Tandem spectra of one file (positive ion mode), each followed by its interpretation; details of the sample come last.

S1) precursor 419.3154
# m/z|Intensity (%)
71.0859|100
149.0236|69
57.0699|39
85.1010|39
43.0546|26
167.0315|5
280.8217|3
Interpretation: Level 2: Bis(3,5,5-trimethylhexyl) phthalate | C26H42O4 | [M+H]+ | C(COC(=O)c1ccccc1C(=O)OCCC(C)CC(C)(C)C)C(C)CC(C)(C)C Ambiguous: Maxacalcitol (C=C1C(=CC=C2CCCC3(C)C2CCC3C(C)OCCC(C)(C)O)CC(O)CC1O) fits too. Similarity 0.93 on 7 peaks.
Peaks: 43.0546 = C3H7+ | 57.0699 = C4H9+ | 71.0859 = C5H11+ | 85.1010 = C6H13+ | 149.0236 = C8H5O3+

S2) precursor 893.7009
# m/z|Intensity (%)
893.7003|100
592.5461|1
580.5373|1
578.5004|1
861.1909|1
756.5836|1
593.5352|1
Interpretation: No annotation.

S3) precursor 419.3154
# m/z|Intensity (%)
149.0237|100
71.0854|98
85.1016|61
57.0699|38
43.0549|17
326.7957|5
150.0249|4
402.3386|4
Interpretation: Putatively Bis(3,5,5-trimethylhexyl) phthalate (C26H42O4, [M+H]+): CC(CCOC(=O)c1ccccc1C(=O)OCCC(C)CC(C)(C)C)CC(C)(C)C Stereochemistry is not determined. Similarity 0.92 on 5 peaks.
Peaks: 43.0549 = C3H7+ | 57.0699 = C4H9+ | 71.0854 = C5H11+ | 85.1016 = C6H13+ | 149.0237 = C8H5O3+

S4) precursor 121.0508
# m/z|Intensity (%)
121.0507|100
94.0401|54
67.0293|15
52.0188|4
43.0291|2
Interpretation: Neutral formula C5H4N4 ([M+H]+); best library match Purine, SMILES c1ncc2nc[nH]c2n1. (Organoheterocyclic compounds > Imidazopyrimidines).
Peaks: 52.0188 = C3H2N+ (loss of C2H3N3) | 67.0293 = C3H3N2+ (loss of C2H2N2) | 94.0401 = C4H4N3+ (loss of HCN) | 121.0507 = C5H5N4+ (precursor)

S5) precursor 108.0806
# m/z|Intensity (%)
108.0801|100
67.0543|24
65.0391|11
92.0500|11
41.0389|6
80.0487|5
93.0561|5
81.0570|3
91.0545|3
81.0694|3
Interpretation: Composition C7H10N+; not identified further. Likely class: Pyridines and derivatives.
Peaks: 41.0389 = C3H5+ (loss of C4H5N) | 65.0391 = C5H5+ (loss of C2H5N) | 67.0543 = C5H7+ (loss of C2H3N) | 80.0487 = C5H6N+ (loss of C2H4) | 81.0694 = C6H9+ (loss of HCN) | 91.0545 = C7H7+ (loss of NH3) | 92.0500 = C6H6N+ (loss of CH4) | 108.0801 = C7H10N+ (precursor)

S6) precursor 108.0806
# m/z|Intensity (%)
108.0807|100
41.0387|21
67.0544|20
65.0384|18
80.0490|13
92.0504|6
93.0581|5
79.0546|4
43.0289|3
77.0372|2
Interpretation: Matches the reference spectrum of 2,6-Dimethylpyridine. Formula C7H9N, ion [M+H]+, structure Cc1cccc(C)n1. Belongs to Organoheterocyclic compounds / Pyridines and derivatives. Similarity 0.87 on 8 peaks.
Peaks: 41.0387 = C3H5+ (loss of C4H5N) | 65.0384 = C5H5+ (loss of C2H5N) | 67.0544 = C5H7+ (loss of C2H3N) | 79.0546 = C6H7+ (loss of CH3N) | 80.0490 = C5H6N+ (loss of C2H4) | 92.0504 = C6H6N+ (loss of CH4) | 93.0581 = C6H7N+• | 108.0807 = C7H10N+ (precursor)

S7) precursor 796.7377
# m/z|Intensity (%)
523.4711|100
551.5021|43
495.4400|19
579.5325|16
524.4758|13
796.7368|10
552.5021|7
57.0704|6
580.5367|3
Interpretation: Lipid: TG 46:0 (C49H94O6, [M+NH4]+). Sum composition; the individual chains are not resolved.
Peaks: 57.0704 = C4H9+ | 495.4400 = C31H59O4+ | 523.4711 = C33H63O4+ | 551.5021 = C35H67O4+ | 579.5325 = C37H71O4+ | 796.7368 = C49H98NO6+ (precursor)

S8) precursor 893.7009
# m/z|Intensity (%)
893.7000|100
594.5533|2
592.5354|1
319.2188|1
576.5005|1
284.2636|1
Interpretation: No confident match or formula.

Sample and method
Species: Homo sapiens
Mass spectrometer: 6545 Q-TOF LC/MS
Dose: 05 uL injection
Title: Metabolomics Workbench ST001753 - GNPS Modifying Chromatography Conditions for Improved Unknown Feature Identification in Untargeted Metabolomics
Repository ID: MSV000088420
